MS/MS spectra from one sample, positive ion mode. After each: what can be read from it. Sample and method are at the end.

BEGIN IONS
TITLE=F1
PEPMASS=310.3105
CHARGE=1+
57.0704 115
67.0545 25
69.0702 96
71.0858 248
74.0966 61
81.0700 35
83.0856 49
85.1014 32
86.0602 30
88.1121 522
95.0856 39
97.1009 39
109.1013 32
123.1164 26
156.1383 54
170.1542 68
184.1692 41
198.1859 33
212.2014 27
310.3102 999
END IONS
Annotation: Composition C20H40NO+; not identified further. Elutes at 487 s.
Chance of each structure for C20H39NO [M+H]+: amylamine-C15:1, CCCCC=CCCCCCCCCC(=O)NCCCCC 30% | none of these 70%
Peaks: 57.0704 C4H9+ | 67.0545 C5H7+ | 69.0702 C5H9+ | 71.0858 C5H11+ | 74.0966 C4H12N+ | 81.0700 C6H9+ | 83.0856 C6H11+ | 85.1014 C6H13+ | 86.0602 C4H8NO+ | 88.1121 C5H14N+ | 95.0856 C7H11+ | 97.1009 C7H13+ | 109.1013 C8H13+ | 123.1164 C9H15+ | 156.1383 C9H18NO+ | 170.1542 C10H20NO+ | 184.1692 C11H22NO+ | 198.1859 C12H24NO+ | 212.2014 C13H26NO+ | 310.3102 C20H40NO+ (precursor)

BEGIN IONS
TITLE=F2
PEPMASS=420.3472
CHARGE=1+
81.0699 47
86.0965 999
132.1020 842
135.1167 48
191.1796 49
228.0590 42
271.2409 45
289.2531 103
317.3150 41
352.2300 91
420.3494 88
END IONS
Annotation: Likely formula C26H45NO3 ([M+H]+, ion C26H46NO3+). Likely class: Carboxylic acids and derivatives. Elutes at 489 s.
Peaks: 81.0699 C6H9+ | 86.0965 C5H12N+ | 132.1020 C6H14NO2+ | 135.1167 C10H15+ | 191.1796 C14H23+ | 289.2531 C20H33O+ | 420.3494 C26H46NO3+ (precursor)

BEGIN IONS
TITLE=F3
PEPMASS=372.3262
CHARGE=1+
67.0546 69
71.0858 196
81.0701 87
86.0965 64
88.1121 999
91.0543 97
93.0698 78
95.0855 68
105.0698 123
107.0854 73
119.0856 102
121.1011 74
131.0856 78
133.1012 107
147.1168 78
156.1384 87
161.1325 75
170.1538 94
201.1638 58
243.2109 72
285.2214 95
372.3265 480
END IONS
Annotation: Composition C25H42NO+; not identified further. Likely class: Fatty Acyls. Elutes at 491 s.
Chance of each structure: amylamine-C20:5, CCC=CCC=CCC=CCC=CCC=CCCCC(=O)NCCCCC as [M+H]+ 7% | CCCCCNC(=O)CCCC=CCC=CCC=CC=CC(O)CCCCC as [M+H-H2O]+ (in silico) 6% | none of these 87%
Peaks: 67.0546 C5H7+ | 71.0858 C5H11+ | 81.0701 C6H9+ | 86.0965 C5H12N+ | 88.1121 C5H14N+ | 91.0543 C7H7+ | 93.0698 C7H9+ | 95.0855 C7H11+ | 105.0698 C8H9+ | 107.0854 C8H11+ | 119.0856 C9H11+ | 121.1011 C9H13+ | 131.0856 C10H11+ | 133.1012 C10H13+ | 147.1168 C11H15+ | 156.1384 C9H18NO+ | 161.1325 C12H17+ | 170.1538 C10H20NO+ | 201.1638 C15H21+ | 243.2109 C18H27+ | 285.2214 C20H29O+ | 372.3265 C25H42NO+ (precursor)

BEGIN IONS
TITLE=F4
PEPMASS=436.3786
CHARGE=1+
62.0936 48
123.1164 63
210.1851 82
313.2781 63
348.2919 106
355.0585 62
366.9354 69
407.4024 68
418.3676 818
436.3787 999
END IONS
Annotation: Composition C27H50NO3+; not identified further. Elutes at 493 s.
Chance of each structure for C27H49NO3 [M+H]+: Haloxyline b, O=C(C=CC=CCCCCCCCCCCCCCCCCCO)N1CCCC(O)C1 12% | CC(CN)CCC(O)C(C)C1C(O)CC2C3CCC4CC(O)CCC4(C)C3CCC21C 5% | none of these 83%
Peaks: 123.1164 C9H15+ | 210.1851 C13H24NO+ | 418.3676 C27H48NO2+ | 436.3787 C27H50NO3+ (precursor)

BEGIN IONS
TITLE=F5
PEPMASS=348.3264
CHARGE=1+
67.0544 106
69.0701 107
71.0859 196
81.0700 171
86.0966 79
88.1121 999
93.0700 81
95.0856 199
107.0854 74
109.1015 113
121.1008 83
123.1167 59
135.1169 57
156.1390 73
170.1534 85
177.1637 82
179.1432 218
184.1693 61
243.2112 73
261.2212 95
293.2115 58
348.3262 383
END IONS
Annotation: Composition C23H42NO+; not identified further. Likely class: Fatty Acyls. Elutes at 497 s.
Peaks: 67.0544 C5H7+ | 69.0701 C5H9+ | 71.0859 C5H11+ | 81.0700 C6H9+ | 86.0966 C5H12N+ | 88.1121 C5H14N+ | 93.0700 C7H9+ | 95.0856 C7H11+ | 107.0854 C8H11+ | 109.1015 C8H13+ | 121.1008 C9H13+ | 123.1167 C9H15+ | 135.1169 C10H15+ | 156.1390 C9H18NO+ | 170.1534 C10H20NO+ | 177.1637 C13H21+ | 179.1432 C12H19O+ | 184.1693 C11H22NO+ | 261.2212 C18H29O+ | 348.3262 C23H42NO+ (precursor)

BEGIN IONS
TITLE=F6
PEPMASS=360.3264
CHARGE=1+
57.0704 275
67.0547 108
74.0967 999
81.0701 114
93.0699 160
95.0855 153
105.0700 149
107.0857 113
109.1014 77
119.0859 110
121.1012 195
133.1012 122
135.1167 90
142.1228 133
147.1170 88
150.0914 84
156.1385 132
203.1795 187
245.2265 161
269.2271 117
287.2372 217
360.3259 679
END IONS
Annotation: Ion formula probably C24H42NO+. Elutes at 499 s.
Peaks: 57.0704 C4H9+ | 67.0547 C5H7+ | 74.0967 C4H12N+ | 81.0701 C6H9+ | 93.0699 C7H9+ | 95.0855 C7H11+ | 105.0700 C8H9+ | 107.0857 C8H11+ | 109.1014 C8H13+ | 119.0859 C9H11+ | 121.1012 C9H13+ | 133.1012 C10H13+ | 135.1167 C10H15+ | 142.1228 C8H16NO+ | 147.1170 C11H15+ | 150.0914 C9H12NO+ | 156.1385 C9H18NO+ | 203.1795 C15H23+ | 245.2265 C18H29+ | 287.2372 C20H31O+ | 360.3259 C24H42NO+ (precursor)

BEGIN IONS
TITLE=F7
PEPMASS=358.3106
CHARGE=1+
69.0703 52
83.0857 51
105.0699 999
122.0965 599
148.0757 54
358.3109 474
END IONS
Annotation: Likely formula C24H39NO ([M+H]+, ion C24H40NO+). Elutes at 499 s.
Peaks: 69.0703 C5H9+ | 83.0857 C6H11+ | 105.0699 C8H9+ | 122.0965 C8H12N+ | 148.0757 C9H10NO+ | 358.3109 C24H40NO+ (precursor)

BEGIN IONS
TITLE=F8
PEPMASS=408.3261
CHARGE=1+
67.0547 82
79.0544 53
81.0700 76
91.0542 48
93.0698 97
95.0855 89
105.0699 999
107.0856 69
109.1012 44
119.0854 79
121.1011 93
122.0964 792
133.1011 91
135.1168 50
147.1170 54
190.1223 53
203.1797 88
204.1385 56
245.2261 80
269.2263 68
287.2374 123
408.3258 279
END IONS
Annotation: Likely formula C28H41NO ([M+H]+, ion C28H42NO+). Likely class: Fatty Acyls. Elutes at 506 s.
Peaks: 67.0547 C5H7+ | 79.0544 C6H7+ | 81.0700 C6H9+ | 91.0542 C7H7+ | 93.0698 C7H9+ | 95.0855 C7H11+ | 105.0699 C8H9+ | 107.0856 C8H11+ | 109.1012 C8H13+ | 119.0854 C9H11+ | 121.1011 C9H13+ | 122.0964 C8H12N+ | 133.1011 C10H13+ | 135.1168 C10H15+ | 147.1170 C11H15+ | 190.1223 C12H16NO+ | 203.1797 C15H23+ | 204.1385 C13H18NO+ | 245.2261 C18H29+ | 269.2263 C20H29+ | 287.2374 C20H31O+ | 408.3258 C28H42NO+ (precursor)

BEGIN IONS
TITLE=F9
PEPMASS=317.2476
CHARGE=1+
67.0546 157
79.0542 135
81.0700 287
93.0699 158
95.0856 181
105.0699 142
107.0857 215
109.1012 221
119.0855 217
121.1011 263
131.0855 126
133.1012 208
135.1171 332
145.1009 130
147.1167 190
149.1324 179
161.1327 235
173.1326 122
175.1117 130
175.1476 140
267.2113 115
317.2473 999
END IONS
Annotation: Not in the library, but it fragments like FA 20:5 ethyl ester offset by -14.0157 = -CH2. (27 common, 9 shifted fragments) So [M+H]+ of C21H32O2. Likely change: one CH2 fewer (demethylated form or lower homolog). The scaffold is a hypothesis. Elutes at 509 s.
Peaks: 67.0546 C5H7+ | 79.0542 C6H7+ | 81.0700 C6H9+ | 93.0699 C7H9+ | 95.0856 C7H11+ | 105.0699 C8H9+ | 107.0857 C8H11+ | 109.1012 C8H13+ | 119.0855 C9H11+ | 121.1011 C9H13+ | 131.0855 C10H11+ | 133.1012 C10H13+ | 135.1171 C10H15+ | 145.1009 C11H13+ | 147.1167 C11H15+ | 149.1324 C11H17+ | 161.1327 C12H17+ | 173.1326 C13H17+ | 175.1117 C12H15O+ | 175.1476 C13H19+ | 267.2113 C20H27+ | 317.2473 C21H33O2+ (precursor)

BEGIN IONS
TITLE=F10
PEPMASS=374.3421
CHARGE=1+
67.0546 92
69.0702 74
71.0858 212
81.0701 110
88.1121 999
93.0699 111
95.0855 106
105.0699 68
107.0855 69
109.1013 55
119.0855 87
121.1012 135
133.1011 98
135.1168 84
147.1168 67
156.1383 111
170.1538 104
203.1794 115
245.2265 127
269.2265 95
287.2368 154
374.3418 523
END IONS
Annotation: Likely formula C25H43NO ([M+H]+, ion C25H44NO+). Likely class: Fatty Acyls. Elutes at 513 s.
Chance of each structure for C25H43NO [M+H]+: CCCCC=CCC=CCC=CCC=CCCCCC(=O)NCCCCC (in silico) 17% | none of these 83%
Peaks: 67.0546 C5H7+ | 69.0702 C5H9+ | 71.0858 C5H11+ | 81.0701 C6H9+ | 88.1121 C5H14N+ | 93.0699 C7H9+ | 95.0855 C7H11+ | 105.0699 C8H9+ | 107.0855 C8H11+ | 109.1013 C8H13+ | 119.0855 C9H11+ | 121.1012 C9H13+ | 133.1011 C10H13+ | 135.1168 C10H15+ | 147.1168 C11H15+ | 156.1383 C9H18NO+ | 170.1538 C10H20NO+ | 203.1794 C15H23+ | 245.2265 C18H29+ | 287.2368 C20H31O+ | 374.3418 C25H44NO+ (precursor)

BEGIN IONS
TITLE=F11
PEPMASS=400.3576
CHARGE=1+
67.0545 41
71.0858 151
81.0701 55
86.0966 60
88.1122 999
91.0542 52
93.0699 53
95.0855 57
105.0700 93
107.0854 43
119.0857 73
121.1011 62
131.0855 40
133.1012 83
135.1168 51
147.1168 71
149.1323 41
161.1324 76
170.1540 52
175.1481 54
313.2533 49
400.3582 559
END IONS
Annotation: C27H45NO, [M+H]+: *NCCCCC with * = one 22:5 acyl chain or an isomer (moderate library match). Elutes at 516 s.
Peaks: 67.0545 C5H7+ | 71.0858 C5H11+ | 81.0701 C6H9+ | 86.0966 C5H12N+ | 88.1122 C5H14N+ | 91.0542 C7H7+ | 93.0699 C7H9+ | 95.0855 C7H11+ | 105.0700 C8H9+ | 107.0854 C8H11+ | 119.0857 C9H11+ | 121.1011 C9H13+ | 131.0855 C10H11+ | 133.1012 C10H13+ | 135.1168 C10H15+ | 147.1168 C11H15+ | 149.1323 C11H17+ | 161.1324 C12H17+ | 170.1540 C10H20NO+ | 175.1481 C13H19+ | 400.3582 C27H46NO+ (precursor)

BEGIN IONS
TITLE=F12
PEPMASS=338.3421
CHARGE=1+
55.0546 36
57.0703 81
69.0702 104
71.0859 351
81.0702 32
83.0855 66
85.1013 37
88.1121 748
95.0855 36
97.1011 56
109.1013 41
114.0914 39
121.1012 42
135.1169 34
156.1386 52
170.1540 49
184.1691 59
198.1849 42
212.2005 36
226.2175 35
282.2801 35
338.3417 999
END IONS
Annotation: Likely formula C22H43NO ([M+H]+, ion C22H44NO+). Likely class: Fatty Acyls. Elutes at 519 s.
Chance of each structure for C22H43NO [M+H]+: CCCCC=CCCCCCCCCCCC(=O)NCCCCC (in silico) 17% | none of these 83%
Peaks: 55.0546 C4H7+ | 57.0703 C4H9+ | 69.0702 C5H9+ | 71.0859 C5H11+ | 81.0702 C6H9+ | 83.0855 C6H11+ | 85.1013 C6H13+ | 88.1121 C5H14N+ | 95.0855 C7H11+ | 97.1011 C7H13+ | 109.1013 C8H13+ | 114.0914 C6H12NO+ | 121.1012 C9H13+ | 135.1169 C10H15+ | 156.1386 C9H18NO+ | 170.1540 C10H20NO+ | 184.1691 C11H22NO+ | 198.1849 C12H24NO+ | 212.2005 C13H26NO+ | 226.2175 C14H28NO+ | 282.2801 C18H36NO+ | 338.3417 C22H44NO+ (precursor)

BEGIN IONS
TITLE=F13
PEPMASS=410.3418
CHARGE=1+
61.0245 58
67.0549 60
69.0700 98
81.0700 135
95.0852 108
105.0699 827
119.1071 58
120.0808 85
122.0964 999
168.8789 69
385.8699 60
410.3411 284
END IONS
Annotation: Likely formula C28H43NO ([M+H]+, ion C28H44NO+). Elutes at 520 s.
Peaks: 67.0549 C5H7+ | 69.0700 C5H9+ | 81.0700 C6H9+ | 95.0852 C7H11+ | 105.0699 C8H9+ | 120.0808 C8H10N+ | 122.0964 C8H12N+ | 410.3411 C28H44NO+ (precursor)

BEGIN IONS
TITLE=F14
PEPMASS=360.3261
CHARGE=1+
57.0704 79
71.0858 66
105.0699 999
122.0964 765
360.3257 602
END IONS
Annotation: Likely formula C24H41NO ([M+H]+, ion C24H42NO+). Likely class: Fatty Acyls. Elutes at 526 s.
Chance of each structure for C24H41NO [M+H]+: C16 0 N-Acyl 2-phenylethylamine, CCCCCCCCCCCCCCCC(=O)NCCc1ccccc1 30% | none of these 70%
Peaks: 57.0704 C4H9+ | 71.0858 C5H11+ | 105.0699 C8H9+ | 122.0964 C8H12N+ | 360.3257 C24H42NO+ (precursor)

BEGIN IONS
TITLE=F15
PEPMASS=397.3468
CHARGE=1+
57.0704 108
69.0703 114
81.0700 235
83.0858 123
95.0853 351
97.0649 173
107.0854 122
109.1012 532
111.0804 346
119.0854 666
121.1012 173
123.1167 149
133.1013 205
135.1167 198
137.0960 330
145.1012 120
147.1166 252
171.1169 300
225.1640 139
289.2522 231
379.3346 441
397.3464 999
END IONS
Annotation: Composition C28H45O+; not identified further. Likely class: Steroids and steroid derivatives. Elutes at 530 s.
Peaks: 57.0704 C4H9+ | 69.0703 C5H9+ | 81.0700 C6H9+ | 83.0858 C6H11+ | 95.0853 C7H11+ | 97.0649 C6H9O+ | 107.0854 C8H11+ | 109.1012 C8H13+ | 111.0804 C7H11O+ | 119.0854 C9H11+ | 121.1012 C9H13+ | 123.1167 C9H15+ | 133.1013 C10H13+ | 135.1167 C10H15+ | 137.0960 C9H13O+ | 145.1012 C11H13+ | 147.1166 C11H15+ | 171.1169 C13H15+ | 225.1640 C17H21+ | 289.2522 C20H33O+ | 379.3346 C28H43+ | 397.3464 C28H45O+ (precursor)

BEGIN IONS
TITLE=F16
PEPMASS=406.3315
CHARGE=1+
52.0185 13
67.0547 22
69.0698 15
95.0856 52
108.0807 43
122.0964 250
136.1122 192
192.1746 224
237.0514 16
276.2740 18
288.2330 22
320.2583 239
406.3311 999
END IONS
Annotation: Composition C25H44NO3+; not identified further. Elutes at 532 s.
Peaks: 52.0185 C3H2N+ | 67.0547 C5H7+ | 69.0698 C5H9+ | 95.0856 C7H11+ | 108.0807 C7H10N+ | 122.0964 C8H12N+ | 136.1122 C9H14N+ | 192.1746 C13H22N+ | 288.2330 C19H30NO+ | 320.2583 C20H34NO2+ | 406.3311 C25H44NO3+ (precursor)

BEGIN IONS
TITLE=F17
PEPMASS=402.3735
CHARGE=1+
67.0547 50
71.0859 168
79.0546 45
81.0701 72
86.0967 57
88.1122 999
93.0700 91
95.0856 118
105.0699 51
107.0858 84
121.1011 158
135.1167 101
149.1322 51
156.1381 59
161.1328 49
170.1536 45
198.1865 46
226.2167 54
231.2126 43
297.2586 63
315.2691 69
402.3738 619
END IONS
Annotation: Likely formula C27H47NO ([M+H]+, ion C27H48NO+). Elutes at 537 s.
Chance of each structure for C27H47NO [M+H]+: CCC=CCC=CCC=CCC=CCCCCCCCCC(=O)NCCCCC (in silico) 16% | none of these 84%
Peaks: 67.0547 C5H7+ | 71.0859 C5H11+ | 79.0546 C6H7+ | 81.0701 C6H9+ | 86.0967 C5H12N+ | 88.1122 C5H14N+ | 93.0700 C7H9+ | 95.0856 C7H11+ | 105.0699 C8H9+ | 107.0858 C8H11+ | 121.1011 C9H13+ | 135.1167 C10H15+ | 149.1322 C11H17+ | 156.1381 C9H18NO+ | 161.1328 C12H17+ | 170.1536 C10H20NO+ | 226.2167 C14H28NO+ | 315.2691 C22H35O+ | 402.3738 C27H48NO+ (precursor)

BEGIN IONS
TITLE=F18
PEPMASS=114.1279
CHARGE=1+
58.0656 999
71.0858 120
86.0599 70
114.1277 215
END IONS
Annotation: Composition C7H16N+; not identified further. Elutes at 566 s.
Peaks: 58.0656 C3H8N+ | 71.0858 C5H11+ | 114.1277 C7H16N+ (precursor)

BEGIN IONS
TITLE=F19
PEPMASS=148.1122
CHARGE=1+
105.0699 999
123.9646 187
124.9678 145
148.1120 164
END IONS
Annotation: Composition C10H14N+; not identified further. Elutes at 569 s.
Peaks: 105.0699 C8H9+ | 148.1120 C10H14N+ (precursor)

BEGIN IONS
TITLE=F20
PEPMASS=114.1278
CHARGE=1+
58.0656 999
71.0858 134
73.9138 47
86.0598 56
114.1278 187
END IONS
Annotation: Composition C7H16N+; not identified further. Elutes at 619 s.
Peaks: 58.0656 C3H8N+ | 71.0858 C5H11+ | 114.1278 C7H16N+ (precursor)

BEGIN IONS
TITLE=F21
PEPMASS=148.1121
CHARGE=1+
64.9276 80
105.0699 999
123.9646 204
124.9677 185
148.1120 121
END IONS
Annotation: Composition C10H14N+; not identified further. Elutes at 636 s.
Peaks: 105.0699 C8H9+ | 148.1120 C10H14N+ (precursor)

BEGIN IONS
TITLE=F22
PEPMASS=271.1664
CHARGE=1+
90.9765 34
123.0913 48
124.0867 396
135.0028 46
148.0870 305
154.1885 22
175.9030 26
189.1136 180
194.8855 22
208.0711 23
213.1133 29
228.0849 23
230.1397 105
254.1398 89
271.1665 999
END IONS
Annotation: Ion formula probably C14H19N6+. Elutes at 711 s.
Peaks: 123.0913 C7H11N2+ | 124.0867 C6H10N3+ | 148.0870 C8H10N3+ | 189.1136 C10H13N4+ | 213.1133 C12H13N4+ | 230.1397 C12H16N5+ | 254.1398 C14H16N5+ | 271.1665 C14H19N6+ (precursor)

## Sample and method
Source given for the study: environmental samples
Mass spectrometer: Q Exactive
This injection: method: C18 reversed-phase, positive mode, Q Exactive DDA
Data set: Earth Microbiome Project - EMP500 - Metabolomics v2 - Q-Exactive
